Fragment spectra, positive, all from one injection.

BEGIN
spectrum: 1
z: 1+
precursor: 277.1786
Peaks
| 277.1784 | 100.0 | = C17H25O3+ (precursor)
| 259.1684 | 3.0 | = C17H23O2+ loss of H2O
| 221.1165 | 67.1 | = C13H17O3+ loss of C4H8
| 193.1216 | 2.7 | = C12H17O2+ loss of C5H8O
| 165.0540 | 9.5 | = C9H9O3+
| 155.1061 | 3.8 | = C9H15O2+
| 149.0593 | 10.2 | = C9H9O2+
| 109.1007 | 3.2 | = C8H13+
END
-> Ion formula C17H25O3+; adduct and structure open. Estimated probability 1.00. Eluted at 7.7 min.

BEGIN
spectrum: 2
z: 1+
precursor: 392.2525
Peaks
| 392.2528 | 50.0 | = C21H34N3O4+ (precursor)
| 374.2423 | 49.6 | = C21H32N3O3+ loss of H2O
| 308.1956 | 100.0 | = C16H26N3O3+ loss of C5H8O
END
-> Likely formula C21H33N3O4 ([M+H]+, ion C21H34N3O4+). Likely class: Benzene and substituted derivatives. Estimated probability 0.99. Eluted at 7.2 min.
Candidates for C21H33N3O4 [M+H]+, with the chance of each: CC(C)(C)C(=O)Nc1cc(NC(=O)C(C)(C)C)c(O)c(NC(=O)C(C)(C)C)c1 (in silico) 0.04 | CC(C)CC(=O)Nc1cc(NC(=O)CC(C)C)c(O)c(NC(=O)CC(C)C)c1 (in silico) 0.04 | CCCCC(=O)Nc1cc(NC(=O)CCCC)c(O)c(NC(=O)CCCC)c1 (in silico) 0.03 | other 0.89

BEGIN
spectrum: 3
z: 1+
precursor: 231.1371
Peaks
| 231.1370 | 100.0 | = C15H19O2+ (precursor)
| 203.1425 | 10.4 | = C14H19O+ loss of CO
| 203.1062 | 5.6 | = C13H15O2+ loss of C2H4
| 203.0698 | 3.0 |
| 189.1270 | 5.1 | = C13H17O+ loss of C2H2O
| 189.0905 | 2.7 | = C12H13O2+ loss of C3H6
| 175.1112 | 7.7 | = C12H15O+ loss of C3H4O
| 175.0752 | 3.1 | = C11H11O2+ loss of C4H8
| 161.0957 | 4.3 | = C11H13O+ loss of C4H6O
| 149.0593 | 6.5 | = C9H9O2+ loss of C6H10
| 147.0801 | 2.3 | = C10H11O+ loss of C5H8O
| 135.0800 | 7.7 | = C9H11O+ loss of C6H8O
| 109.1007 | 2.4 | = C8H13+
| 109.0644 | 4.3 | = C7H9O+
END
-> Ion formula C15H19O2+; adduct and structure open. Estimated probability 0.99. Eluted at 7.3 min.

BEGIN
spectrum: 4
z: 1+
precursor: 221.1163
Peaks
| 221.1166 | 100.0 | = C13H17O3+ (precursor)
| 203.1787 | 0.8 |
| 203.1062 | 7.4 | = C13H15O2+ loss of H2O
| 193.1217 | 9.1 | = C12H17O2+ loss of CO
| 193.0853 | 4.3 | = C11H13O3+ loss of C2H4
| 179.1061 | 12.3 | = C11H15O2+ loss of C2H2O
| 175.1113 | 2.6 | = C12H15O+ loss of CH2O2
| 165.0540 | 24.4 | = C9H9O3+ loss of C4H8
| 163.1114 | 0.9 |
| 161.0957 | 0.9 |
| 151.1114 | 1.2 | = C10H15O+ loss of C3H2O2
| 149.0593 | 10.4 | = C9H9O2+ loss of C4H8O
| 137.0593 | 4.4 | = C8H9O2+ loss of C5H8O
| 99.0435 | 4.6 | = C5H7O2+
END
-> Ion formula C13H17O3+; adduct and structure open. Estimated probability 1.00. Eluted at 7.0 min.

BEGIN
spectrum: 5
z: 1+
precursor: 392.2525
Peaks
| 392.2526 | 47.1 | = C21H34N3O4+ (precursor)
| 374.2423 | 49.6 | = C21H32N3O3+ loss of H2O
| 308.1957 | 100.0 | = C16H26N3O3+ loss of C5H8O
END
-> Likely formula C21H33N3O4 ([M+H]+, ion C21H34N3O4+). Likely class: Benzene and substituted derivatives. Estimated probability 0.99. Eluted at 8.3 min.
Candidates for C21H33N3O4 [M+H]+, with the chance of each: CC(C)(C)C(=O)Nc1cc(NC(=O)C(C)(C)C)c(O)c(NC(=O)C(C)(C)C)c1 (in silico) 0.04 | CC(C)CC(=O)Nc1cc(NC(=O)CC(C)C)c(O)c(NC(=O)CC(C)C)c1 (in silico) 0.04 | CCCCC(=O)Nc1cc(NC(=O)CCCC)c(O)c(NC(=O)CCCC)c1 (in silico) 0.03 | other 0.89

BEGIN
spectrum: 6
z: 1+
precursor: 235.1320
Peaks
| 235.1323 | 60.3 | = C14H19O3+ (precursor)
| 217.1591 | 7.9 |
| 217.1216 | 100.0 | = C14H17O2+ loss of H2O
| 189.1269 | 29.4 | = C13H17O+ loss of CH2O2
| 189.0903 | 8.1 | = C12H13O2+ loss of C2H6O
| 179.1060 | 12.1 | = C11H15O2+ loss of C3H4O
| 179.0697 | 33.6 | = C10H11O3+ loss of C4H8
| 165.0904 | 19.7 | = C10H13O2+ loss of C4H6O
| 161.0954 | 10.3 | = C11H13O+ loss of C3H6O2
| 151.0747 | 15.4 | = C9H11O2+ loss of C5H8O
| 149.0593 | 25.3 | = C9H9O2+ loss of C5H10O
| 135.0800 | 11.8 | = C9H11O+
| 113.0592 | 13.0 | = C6H9O2+
| 95.0485 | 9.4 | = C6H7O+
END
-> Likely formula C14H18O3 ([M+H]+, ion C14H19O3+). Estimated probability 0.96. Eluted at 8.4 min.
Candidates for C14H18O3 [M+H]+, with the chance of each: CCOc1ccc(C2(C(=O)O)CC2(C)C)cc1 0.06 | 3-(4-ethoxyphenyl)-4-methylpent-2-enoic acid, CCOc1ccc(C(=CC(=O)O)C(C)C)cc1 0.04 | other 0.90

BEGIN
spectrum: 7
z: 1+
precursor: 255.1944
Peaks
| 255.1921 | 36.4 | = C15H27O3+ (precursor)
| 237.1841 | 100.0 | = C15H25O2+ loss of H2O
| 227.0909 | 12.3 |
| 223.0957 | 10.7 |
| 219.1736 | 30.1 | = C15H23O+ loss of 2 H2O
| 209.1894 | 18.3 | = C14H25O+ loss of CH2O2
| 195.1373 | 32.7 | = C12H19O2+ loss of C3H8O
| 191.1788 | 32.3 | = C14H23+ loss of CH2O2 + H2O
| 179.1428 | 7.0 | = C12H19O+ loss of C3H8O2
| 177.1632 | 10.9 | = C13H21+ loss of C2H6O3
| 154.0855 | 15.4 |
| 123.1165 | 6.1 | = C9H15+
| 109.1007 | 15.6 | = C8H13+
| 107.0849 | 6.2 | = C8H11+
END
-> Ion formula C15H27O3+; adduct and structure open. Estimated probability 1.00. Eluted at 7.5 min.

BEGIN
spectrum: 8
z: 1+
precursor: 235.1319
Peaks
| 235.1326 | 41.6 | = C14H19O3+ (precursor)
| 217.1217 | 54.2 | = C14H17O2+ loss of H2O
| 189.1269 | 23.7 | = C13H17O+ loss of CH2O2
| 179.1060 | 10.8 | = C11H15O2+ loss of C3H4O
| 179.0695 | 17.8 | = C10H11O3+ loss of C4H8
| 175.1111 | 11.4 | = C12H15O+ loss of C2H4O2
| 167.0697 | 44.2 | = C9H11O3+ loss of C5H8
| 165.0904 | 15.2 | = C10H13O2+ loss of C4H6O
| 161.0955 | 10.3 | = C11H13O+ loss of C3H6O2
| 151.0747 | 10.6 | = C9H11O2+ loss of C5H8O
| 149.0593 | 24.9 | = C9H9O2+ loss of C5H10O
| 135.0799 | 11.3 | = C9H11O+
| 113.0592 | 100.0 | = C6H9O2+
| 95.0485 | 11.6 | = C6H7O+
END
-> Ion formula C14H19O3+; adduct and structure open. Estimated probability 1.00. Eluted at 7.3 min.

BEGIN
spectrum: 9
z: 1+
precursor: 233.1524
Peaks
| 233.1523 | 100.0 | = C15H21O2+ (precursor)
| 215.1426 | 6.5 | = C15H19O+ loss of H2O
| 215.1056 | 1.1 |
| 205.1216 | 5.7 | = C13H17O2+ loss of C2H4
| 191.1058 | 1.8 | = C12H15O2+ loss of C3H6
| 187.1114 | 2.3 | = C13H15O+ loss of C2H6O
| 177.1270 | 1.0 | = C12H17O+ loss of C3H4O
| 177.0904 | 2.9 | = C11H13O2+ loss of C4H8
| 175.1110 | 0.9 | = C12H15O+ loss of C3H6O
| 163.1114 | 2.6 | = C11H15O+ loss of C4H6O
| 159.0799 | 0.9 | = C11H11O+ loss of C4H10O
| 149.0956 | 1.6 | = C10H13O+ loss of C5H8O
| 149.0593 | 10.8 | = C9H9O2+ loss of C6H12
| 135.0800 | 7.8 | = C9H11O+ loss of C6H10O
END
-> Ion formula C15H21O2+; adduct and structure open. Estimated probability 1.00. Eluted at 8.6 min.

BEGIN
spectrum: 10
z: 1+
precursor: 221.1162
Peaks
| 221.1165 | 100.0 | = C13H17O3+ (precursor)
| 203.1059 | 2.7 | = C13H15O2+ loss of H2O
| 193.1216 | 10.3 | = C12H17O2+ loss of CO
| 179.1060 | 13.2 | = C11H15O2+ loss of C2H2O
| 175.1111 | 2.1 | = C12H15O+ loss of CH2O2
| 165.0908 | 1.8 | = C10H13O2+ loss of C3H4O
| 165.0540 | 26.0 | = C9H9O3+ loss of C4H8
| 161.0954 | 0.9 |
| 151.1114 | 1.2 | = C10H15O+ loss of C3H2O2
| 151.0746 | 2.4 | = C9H11O2+ loss of C4H6O
| 149.0958 | 0.8 |
| 147.0799 | 1.7 | = C10H11O+ loss of C3H6O2
| 137.0592 | 4.7 | = C8H9O2+ loss of C5H8O
| 135.0800 | 0.9 |
END
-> Ion formula C13H17O3+; adduct and structure open. Estimated probability 1.00. Eluted at 8.0 min.

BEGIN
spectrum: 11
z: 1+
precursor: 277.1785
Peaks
| 277.1787 | 100.0 | = C17H25O3+ (precursor)
| 259.1684 | 5.0 | = C17H23O2+ loss of H2O
| 221.1165 | 59.8 | = C13H17O3+ loss of C4H8
| 217.1580 | 2.8 | = C15H21O+ loss of C2H4O2
| 193.1218 | 2.4 |
| 165.0540 | 7.7 | = C9H9O3+
| 155.1062 | 4.7 | = C9H15O2+
| 149.0593 | 8.1 | = C9H9O2+
| 137.0956 | 2.7 | = C9H13O+
| 109.1007 | 5.6 | = C8H13+
END
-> Ion formula C17H25O3+; adduct and structure open. Estimated probability 1.00. Eluted at 8.8 min.

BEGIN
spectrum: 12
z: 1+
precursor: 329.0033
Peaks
| 252.9963 | 4.5 |
| 176.9885 | 14.7 | = C6H6KN2S+
| 174.9916 | 30.7 |
| 98.9836 | 100.0 | = C2H4KO2+
END
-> Likely formula C10H14N2O4S2 ([M+K]+, ion C10H14KN2O4S2+). Estimated probability 1.00. Eluted at 8.2 min.

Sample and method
Organism or sample type: Homo sapiens
Acquired on: LTQ Orbitrap Velos
Study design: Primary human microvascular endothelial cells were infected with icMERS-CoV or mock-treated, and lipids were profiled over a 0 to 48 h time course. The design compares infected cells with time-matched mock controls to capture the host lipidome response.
Preparation in this study: MPLEx chloroform/methanol extraction, lipid (organic) phase analysed by LC-MS/MS on LTQ Orbitrap Velos, HSS T3 column, positive mode.
Sample: material: primary human microvascular endothelial cells; method: lipidomics, positive mode, HSS T3 column, LTQ Orbitrap Velos; treatment: icMERS-CoV infection; extract: MPLEx chloroform phase (lipids); time: 12 h
Study: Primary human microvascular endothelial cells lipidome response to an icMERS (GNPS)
Keywords: omics, lipidomics, MERS-CoV
